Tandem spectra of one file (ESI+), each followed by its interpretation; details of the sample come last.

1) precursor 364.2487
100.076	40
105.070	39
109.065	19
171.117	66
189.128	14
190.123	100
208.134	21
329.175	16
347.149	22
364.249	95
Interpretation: Best ion formula, uncertain: C21H34NO4+. RT 367 s.
Peak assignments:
m/z 364.249 precursor
m/z 208.134 C12H18NO2+
m/z 190.123 C12H16NO+
m/z 189.128 C13H17O+
m/z 171.117 C13H15+
m/z 109.065 C7H9O+
m/z 105.070 C8H9+
m/z 100.076 C5H10NO+

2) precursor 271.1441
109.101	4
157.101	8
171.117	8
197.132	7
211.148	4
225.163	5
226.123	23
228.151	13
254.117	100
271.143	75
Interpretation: Likely formula C16H18N2O2 ([M+H]+, ion C16H19N2O2+). RT 462 s.
Peak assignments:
m/z 271.143 precursor
m/z 254.117 C16H16NO2+ (NH3 lost)
m/z 226.123 C15H16NO+ (CH3NO lost)
m/z 197.132 C15H17+ (CH2N2O2 lost)
m/z 171.117 C13H15+
m/z 157.101 C12H13+
m/z 109.101 C8H13+

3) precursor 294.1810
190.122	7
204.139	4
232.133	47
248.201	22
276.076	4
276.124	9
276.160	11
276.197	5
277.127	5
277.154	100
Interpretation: The ion is C15H24N3O3+. RT 264 s.
Peak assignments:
m/z 277.154 C15H21N2O3+ (NH3 lost)
m/z 232.133 C14H18NO2+ (CH6N2O lost)
m/z 204.139 C13H18NO+ (C2H6N2O2 lost)
m/z 190.122 C12H16NO+

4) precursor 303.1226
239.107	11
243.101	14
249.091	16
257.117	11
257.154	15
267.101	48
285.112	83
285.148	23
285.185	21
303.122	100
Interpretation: The ion is C17H19O5+. RT 479 s.
Peak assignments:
m/z 303.122 precursor
m/z 285.112 C17H17O4+ (H2O lost)
m/z 267.101 C17H15O3+ (2 H2O lost)
m/z 257.117 C16H17O3+ (CH2O2 lost)
m/z 249.091 C17H13O2+ (3 H2O lost)
m/z 243.101 C15H15O3+ (C2H4O2 lost)
m/z 239.107 C16H15O2+ (CH2O2 + H2O lost)

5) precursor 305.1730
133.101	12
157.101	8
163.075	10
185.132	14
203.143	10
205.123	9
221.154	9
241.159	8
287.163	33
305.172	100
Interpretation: The ion is C16H26NaO4+. Another ion of the same compound would help confirm this. RT 459 s.
Peak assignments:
m/z 305.172 precursor
m/z 287.163 C16H24NaO3+ (H2O lost)
m/z 221.154 C14H21O2+ (C2H5NaO2 lost)
m/z 205.123 C13H17O2+
m/z 203.143 C14H19O+
m/z 185.132 C14H17+
m/z 163.075 C10H11O2+
m/z 157.101 C12H13+

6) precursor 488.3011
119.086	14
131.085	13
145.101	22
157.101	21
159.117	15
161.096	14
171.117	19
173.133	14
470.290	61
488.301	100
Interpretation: The ion is C28H42NO6+. RT 389 s.
Peak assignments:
m/z 488.301 precursor
m/z 470.290 C28H40NO5+ (H2O lost)
m/z 173.133 C13H17+
m/z 171.117 C13H15+
m/z 161.096 C11H13O+
m/z 159.117 C12H15+
m/z 157.101 C12H13+
m/z 145.101 C11H13+
m/z 131.085 C10H11+
m/z 119.086 C9H11+

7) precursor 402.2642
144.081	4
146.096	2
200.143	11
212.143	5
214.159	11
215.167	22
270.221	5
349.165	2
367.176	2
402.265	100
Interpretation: Likely formula C24H35NO4 ([M+H]+, ion C24H36NO4+). RT 330 s.
Peak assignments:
m/z 402.265 precursor
m/z 270.221 C19H28N+
m/z 215.167 C15H21N+•
m/z 214.159 C15H20N+
m/z 212.143 C15H18N+
m/z 200.143 C14H18N+
m/z 146.096 C10H12N+
m/z 144.081 C10H10N+

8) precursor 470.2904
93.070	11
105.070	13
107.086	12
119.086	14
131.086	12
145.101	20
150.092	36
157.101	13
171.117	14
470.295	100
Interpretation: Unknown. RT 442 s.

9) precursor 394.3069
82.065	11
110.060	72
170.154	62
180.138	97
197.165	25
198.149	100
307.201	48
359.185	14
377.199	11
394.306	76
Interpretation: The ion is C22H40N3O3+. RT 437 s.
Peak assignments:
m/z 394.306 precursor
m/z 307.201 C17H27N2O3+ (C5H13N lost)
m/z 198.149 C11H20NO2+
m/z 197.165 C11H21N2O+
m/z 180.138 C11H18NO+
m/z 170.154 C10H20NO+
m/z 110.060 C6H8NO+
m/z 82.065 C5H8N+

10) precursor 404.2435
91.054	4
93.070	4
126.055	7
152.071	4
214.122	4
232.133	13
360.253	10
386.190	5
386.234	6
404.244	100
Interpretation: Likely formula C23H33NO5 ([M+H]+, ion C23H34NO5+). RT 332 s.
Peak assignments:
m/z 404.244 precursor
m/z 386.234 C23H32NO4+ (H2O lost)
m/z 360.253 C22H34NO3+ (CO2 lost)
m/z 232.133 C14H18NO2+
m/z 214.122 C14H16NO+
m/z 152.071 C8H10NO2+
m/z 126.055 C6H8NO2+
m/z 93.070 C7H9+
m/z 91.054 C7H7+

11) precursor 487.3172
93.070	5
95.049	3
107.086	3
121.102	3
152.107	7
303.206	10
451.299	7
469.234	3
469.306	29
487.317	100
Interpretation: The ion is C28H43N2O5+. RT 379 s.
Peak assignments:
m/z 487.317 precursor
m/z 469.306 C28H41N2O4+ (H2O lost)
m/z 303.206 C18H27N2O2+
m/z 152.107 C9H14NO+
m/z 107.086 C8H11+
m/z 95.049 C6H7O+
m/z 93.070 C7H9+

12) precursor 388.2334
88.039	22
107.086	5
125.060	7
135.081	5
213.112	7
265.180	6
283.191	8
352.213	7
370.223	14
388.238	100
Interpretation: No confident match or formula. RT 311 s.

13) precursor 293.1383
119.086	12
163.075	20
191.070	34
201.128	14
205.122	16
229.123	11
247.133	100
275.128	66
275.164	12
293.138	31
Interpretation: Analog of Terrecyclic Acid (C=C1C(=O)CC2C3CCC(C(=O)O)C12CC3(C)C); mass difference +43.9898, +CO2. 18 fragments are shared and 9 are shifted. That gives C16H20O5 ([M+H]+). Treat the relationship as a lead only. RT 353 s.
Peak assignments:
m/z 293.138 precursor
m/z 275.128 C16H19O4+ (H2O lost)
m/z 247.133 C15H19O3+ (CH2O2 lost)
m/z 205.122 C13H17O2+ (C3H4O3 lost)
m/z 191.070 C11H11O3+
m/z 163.075 C10H11O2+
m/z 119.086 C9H11+

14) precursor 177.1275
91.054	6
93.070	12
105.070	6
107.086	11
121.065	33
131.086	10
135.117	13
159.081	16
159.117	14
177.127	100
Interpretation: The ion is C12H17O+. RT 388 s.
Peak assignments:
m/z 177.127 precursor
m/z 159.117 C12H15+ (H2O lost)
m/z 135.117 C10H15+ (C2H2O lost)
m/z 131.086 C10H11+ (C2H6O lost)
m/z 121.065 C8H9O+ (C4H8 lost)
m/z 107.086 C8H11+ (C4H6O lost)
m/z 105.070 C8H9+ (C4H8O lost)
m/z 93.070 C7H9+ (C5H8O lost)
m/z 91.054 C7H7+ (C5H10O lost)

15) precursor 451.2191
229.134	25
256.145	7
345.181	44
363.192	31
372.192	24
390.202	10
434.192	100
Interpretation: Best ion formula, uncertain: C21H31N4O7+. RT 306 s.
Peak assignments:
m/z 434.192 C21H28N3O7+ (NH3 lost)
m/z 390.202 C20H28N3O5+ (CH3NO2 lost)
m/z 372.192 C20H26N3O4+ (CH5NO3 lost)
m/z 363.192 C19H27N2O5+ (C2H4N2O2 lost)
m/z 345.181 C19H25N2O4+
m/z 256.145 C15H18N3O+
m/z 229.134 C14H17N2O+

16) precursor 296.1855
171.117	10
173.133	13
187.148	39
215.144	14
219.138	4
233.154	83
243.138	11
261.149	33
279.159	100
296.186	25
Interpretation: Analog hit: Ambrosic acid | C=C(C(=O)O)C1CC2(C)C(=O)CCC23OC1CC3C | [M+NH4]+ | delta +14.0157 | +CH2. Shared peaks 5, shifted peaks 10. Formula C16H22O4, [M+NH4]+. Treat the relationship as a lead only. RT 473 s.
Peak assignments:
m/z 296.186 precursor
m/z 279.159 C16H23O4+ (NH3 lost)
m/z 261.149 C16H21O3+ (H2O + NH3 lost)
m/z 243.138 C16H19O2+ (2 H2O + NH3 lost)
m/z 233.154 C15H21O2+ (CH5NO2 lost)
m/z 219.138 C14H19O2+ (C2H7NO2 lost)
m/z 215.144 C15H19O+ (CH7NO3 lost)
m/z 187.148 C14H19+
m/z 173.133 C13H17+
m/z 171.117 C13H15+

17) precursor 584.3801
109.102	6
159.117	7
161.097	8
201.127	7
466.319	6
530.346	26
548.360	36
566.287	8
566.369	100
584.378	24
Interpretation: The ion is C31H54NO9+. RT 439 s.
Peak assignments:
m/z 584.378 precursor
m/z 566.369 C31H52NO8+ (H2O lost)
m/z 530.346 C28H50O9+•
m/z 201.127 C14H17O+
m/z 161.097 C11H13O+
m/z 159.117 C12H15+
m/z 109.102 C8H13+

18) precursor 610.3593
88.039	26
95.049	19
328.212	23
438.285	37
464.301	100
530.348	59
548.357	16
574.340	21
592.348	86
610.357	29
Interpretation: The ion is C32H52NO10+. RT 453 s.
Peak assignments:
m/z 610.357 precursor
m/z 592.348 C32H50NO9+ (H2O lost)
m/z 548.357 C31H50NO7+ (CH2O3 lost)
m/z 530.348 C31H48NO6+ (CH4O4 lost)
m/z 464.301 C26H42NO6+
m/z 438.285 C24H40NO6+
m/z 328.212 C17H30NO5+
m/z 95.049 C6H7O+
m/z 88.039 C3H6NO2+

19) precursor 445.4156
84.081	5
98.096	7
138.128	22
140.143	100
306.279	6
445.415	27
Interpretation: Likely formula C29H52N2O ([M+H]+, ion C29H53N2O+). RT 345 s.
Peak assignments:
m/z 445.415 precursor
m/z 306.279 C20H36NO+
m/z 140.143 C9H18N+
m/z 138.128 C9H16N+
m/z 98.096 C6H12N+
m/z 84.081 C5H10N+
Candidates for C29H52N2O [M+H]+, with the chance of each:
CC(C)=CCNCCCCN(CC=C(C)C)CC1C(C)=CCC2C(C)(C)C(O)CCC12C (36%)
something else (64%)

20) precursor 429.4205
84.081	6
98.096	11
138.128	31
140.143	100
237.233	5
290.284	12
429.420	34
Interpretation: The ion is C29H53N2+. RT 482 s.
Peak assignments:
m/z 429.420 precursor
m/z 290.284 C20H36N+
m/z 237.233 C15H29N2+
m/z 140.143 C9H18N+
m/z 138.128 C9H16N+
m/z 98.096 C6H12N+
m/z 84.081 C5H10N+

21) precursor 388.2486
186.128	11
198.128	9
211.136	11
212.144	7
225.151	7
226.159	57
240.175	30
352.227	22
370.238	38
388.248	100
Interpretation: Likely formula C23H33NO4 ([M+H]+, ion C23H34NO4+). RT 336 s.
Peak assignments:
m/z 388.248 precursor
m/z 370.238 C23H32NO3+ (H2O lost)
m/z 352.227 C23H30NO2+ (2 H2O lost)
m/z 240.175 C17H22N+
m/z 226.159 C16H20N+
m/z 225.151 C16H19N+•
m/z 212.144 C15H18N+
m/z 211.136 C15H17N+•
m/z 198.128 C14H16N+
m/z 186.128 C13H16N+

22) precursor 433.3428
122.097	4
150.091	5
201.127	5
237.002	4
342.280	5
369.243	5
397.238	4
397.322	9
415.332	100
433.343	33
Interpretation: The ion is C26H45N2O3+. RT 470 s.
Peak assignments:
m/z 433.343 precursor
m/z 415.332 C26H43N2O2+ (H2O lost)
m/z 397.322 C26H41N2O+ (2 H2O lost)
m/z 342.280 C23H36NO+ (C3H9NO2 lost)
m/z 201.127 C14H17O+
m/z 150.091 C9H12NO+
m/z 122.097 C8H12N+

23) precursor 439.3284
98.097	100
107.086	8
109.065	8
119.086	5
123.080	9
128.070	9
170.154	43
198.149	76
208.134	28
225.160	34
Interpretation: The ion is C23H43N4O4+. RT 353 s.
Peak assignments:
m/z 225.160 C12H21N2O2+
m/z 208.134 C12H18NO2+
m/z 198.149 C11H20NO2+
m/z 170.154 C10H20NO+
m/z 128.070 C6H10NO2+
m/z 123.080 C8H11O+
m/z 119.086 C9H11+
m/z 109.065 C7H9O+
m/z 107.086 C8H11+
m/z 98.097 C6H12N+

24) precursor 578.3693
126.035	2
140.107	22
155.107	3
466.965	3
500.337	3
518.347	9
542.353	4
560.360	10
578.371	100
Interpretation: Best ion formula, uncertain: C32H52NO8+. RT 399 s.
Peak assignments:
m/z 578.371 precursor
m/z 560.360 C32H50NO7+ (H2O lost)
m/z 518.347 C30H48NO6+ (C2H4O2 lost)
m/z 500.337 C30H46NO5+ (C2H6O3 lost)
m/z 155.107 C9H15O2+
m/z 140.107 C8H14NO+

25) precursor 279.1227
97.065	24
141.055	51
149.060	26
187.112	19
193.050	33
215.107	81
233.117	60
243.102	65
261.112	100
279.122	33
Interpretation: The ion is C15H19O5+. RT 385 s.
Peak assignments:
m/z 279.122 precursor
m/z 261.112 C15H17O4+ (H2O lost)
m/z 243.102 C15H15O3+ (2 H2O lost)
m/z 233.117 C14H17O3+ (CH2O2 lost)
m/z 215.107 C14H15O2+ (CH2O2 + H2O lost)
m/z 193.050 C10H9O4+ (C5H10O lost)
m/z 187.112 C13H15O+ (C2H4O4 lost)
m/z 149.060 C9H9O2+
m/z 141.055 C7H9O3+
m/z 97.065 C6H9O+

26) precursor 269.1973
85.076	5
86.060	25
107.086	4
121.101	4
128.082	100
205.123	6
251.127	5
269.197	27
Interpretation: Formula only (level 4): C13H24N4O2, [M+H]+. RT 346 s.
Peak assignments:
m/z 269.197 precursor
m/z 128.082 C5H10N3O+
m/z 107.086 C8H11+
m/z 86.060 C4H8NO+
m/z 85.076 C4H9N2+

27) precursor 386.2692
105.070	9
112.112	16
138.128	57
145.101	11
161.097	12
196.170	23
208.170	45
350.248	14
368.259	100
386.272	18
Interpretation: The ion is C24H36NO3+. RT 469 s.
Peak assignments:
m/z 386.272 precursor
m/z 368.259 C24H34NO2+ (H2O lost)
m/z 350.248 C24H32NO+ (2 H2O lost)
m/z 208.170 C13H22NO+
m/z 196.170 C12H22NO+
m/z 161.097 C11H13O+
m/z 145.101 C11H13+
m/z 138.128 C9H16N+
m/z 112.112 C7H14N+
m/z 105.070 C8H9+

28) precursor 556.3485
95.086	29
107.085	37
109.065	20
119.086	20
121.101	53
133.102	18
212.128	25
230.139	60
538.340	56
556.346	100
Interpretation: The ion is C29H50NO9+. RT 279 s.
Peak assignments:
m/z 556.346 precursor
m/z 230.139 C11H20NO4+
m/z 212.128 C11H18NO3+
m/z 119.086 C9H11+
m/z 109.065 C7H9O+
m/z 107.085 C8H11+
m/z 95.086 C7H11+

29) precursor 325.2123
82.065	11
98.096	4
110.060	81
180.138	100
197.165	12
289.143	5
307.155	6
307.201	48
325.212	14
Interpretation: The ion is C17H29N2O4+. RT 320 s.
Peak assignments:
m/z 325.212 precursor
m/z 307.201 C17H27N2O3+ (H2O lost)
m/z 197.165 C11H21N2O+
m/z 180.138 C11H18NO+
m/z 110.060 C6H8NO+
m/z 98.096 C6H12N+
m/z 82.065 C5H8N+

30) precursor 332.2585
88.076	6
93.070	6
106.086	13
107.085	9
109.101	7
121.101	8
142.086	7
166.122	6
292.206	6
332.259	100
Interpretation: The ion is C21H34NO2+. RT 443 s.
Peak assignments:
m/z 332.259 precursor
m/z 166.122 C10H16NO+
m/z 142.086 C7H12NO2+
m/z 109.101 C8H13+
m/z 107.085 C8H11+
m/z 106.086 C4H12NO2+
m/z 93.070 C7H9+
m/z 88.076 C4H10NO+

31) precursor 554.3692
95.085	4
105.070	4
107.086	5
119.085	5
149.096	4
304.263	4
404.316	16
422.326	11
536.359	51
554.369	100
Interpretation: The ion is C30H52NO8+. RT 402 s.
Peak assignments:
m/z 554.369 precursor
m/z 536.359 C30H50NO7+ (H2O lost)
m/z 422.326 C25H44NO4+
m/z 404.316 C25H42NO3+
m/z 304.263 C20H34NO+
m/z 149.096 C10H13O+
m/z 119.085 C9H11+
m/z 107.086 C8H11+
m/z 105.070 C8H9+
m/z 95.085 C7H11+

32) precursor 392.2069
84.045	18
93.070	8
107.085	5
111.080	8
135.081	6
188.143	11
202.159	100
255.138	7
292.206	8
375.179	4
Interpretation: Best ion formula, uncertain: C21H30NO6+. RT 467 s.
Peak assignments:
m/z 375.179 C21H27O6+ (NH3 lost)
m/z 255.138 C17H19O2+
m/z 202.159 C14H20N+
m/z 188.143 C13H18N+
m/z 135.081 C9H11O+
m/z 111.080 C7H11O+
m/z 107.085 C8H11+
m/z 93.070 C7H9+

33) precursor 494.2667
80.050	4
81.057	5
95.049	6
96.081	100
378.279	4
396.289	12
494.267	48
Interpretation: Best formula C26H40NO6P as [M+H]+; not identified further. RT 464 s.
Peak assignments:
m/z 494.267 precursor
m/z 396.289 C26H38NO2+ (H3PO4 lost)
m/z 96.081 C6H10N+
m/z 95.049 C6H7O+
m/z 80.050 C5H6N+

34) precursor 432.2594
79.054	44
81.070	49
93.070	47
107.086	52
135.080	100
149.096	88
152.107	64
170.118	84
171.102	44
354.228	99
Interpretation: Best ion formula, uncertain: C21H38NO8+. RT 247 s.
Peak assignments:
m/z 354.228 C19H32NO5+ (C2H6O3 lost)
m/z 171.102 C9H15O3+
m/z 170.118 C9H16NO2+
m/z 152.107 C9H14NO+
m/z 149.096 C10H13O+
m/z 135.080 C9H11O+
m/z 107.086 C8H11+
m/z 93.070 C7H9+
m/z 81.070 C6H9+
m/z 79.054 C6H7+

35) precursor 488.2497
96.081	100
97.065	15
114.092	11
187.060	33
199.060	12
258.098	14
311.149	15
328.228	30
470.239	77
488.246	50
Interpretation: The ion is C23H38NO10+. RT 313 s.
Peak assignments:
m/z 488.246 precursor
m/z 470.239 C23H36NO9+ (H2O lost)
m/z 328.228 C21H30NO2+
m/z 311.149 C16H23O6+
m/z 258.098 C11H16NO6+
m/z 199.060 C9H11O5+
m/z 187.060 C8H11O5+
m/z 114.092 C6H12NO+
m/z 97.065 C6H9O+
m/z 96.081 C6H10N+

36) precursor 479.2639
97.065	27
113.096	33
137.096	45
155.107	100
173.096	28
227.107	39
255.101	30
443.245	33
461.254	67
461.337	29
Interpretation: The ion is C26H39O8+. RT 359 s.
Peak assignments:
m/z 461.254 C26H37O7+ (H2O lost)
m/z 255.101 C16H15O3+
m/z 227.107 C15H15O2+
m/z 173.096 C12H13O+
m/z 155.107 C9H15O2+
m/z 137.096 C9H13O+
m/z 113.096 C7H13O+
m/z 97.065 C6H9O+

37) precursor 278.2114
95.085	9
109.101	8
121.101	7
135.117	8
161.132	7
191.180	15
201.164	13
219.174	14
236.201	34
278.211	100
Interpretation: Likely formula C17H27NO2 ([M+H]+, ion C17H28NO2+). RT 484 s.
Peak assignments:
m/z 278.211 precursor
m/z 236.201 C15H26NO+ (C2H2O lost)
m/z 219.174 C15H23O+ (C2H5NO lost)
m/z 201.164 C15H21+ (C2H7NO2 lost)
m/z 191.180 C14H23+ (C3H5NO2 lost)
m/z 161.132 C12H17+
m/z 135.117 C10H15+
m/z 109.101 C8H13+
m/z 95.085 C7H11+

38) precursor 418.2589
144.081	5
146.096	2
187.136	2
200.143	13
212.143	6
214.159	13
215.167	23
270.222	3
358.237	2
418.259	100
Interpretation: Likely formula C24H35NO5 ([M+H]+, ion C24H36NO5+). RT 305 s.
Peak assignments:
m/z 418.259 precursor
m/z 358.237 C22H32NO3+ (C2H4O2 lost)
m/z 270.222 C19H28N+
m/z 215.167 C15H21N+•
m/z 214.159 C15H20N+
m/z 212.143 C15H18N+
m/z 200.143 C14H18N+
m/z 146.096 C10H12N+
m/z 144.081 C10H10N+

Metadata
Source given for the study: environmental samples
Instrument: Q Exactive
Study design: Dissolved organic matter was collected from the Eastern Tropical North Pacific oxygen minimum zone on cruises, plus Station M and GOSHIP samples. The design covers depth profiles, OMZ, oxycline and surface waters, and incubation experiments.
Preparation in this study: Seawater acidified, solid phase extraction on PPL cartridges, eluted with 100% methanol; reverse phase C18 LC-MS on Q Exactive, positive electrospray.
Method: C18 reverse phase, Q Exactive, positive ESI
Extract: solid phase extraction (PPL), methanol
Material: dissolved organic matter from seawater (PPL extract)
Data set: Lab ETNP 2017 and 2018
Accession: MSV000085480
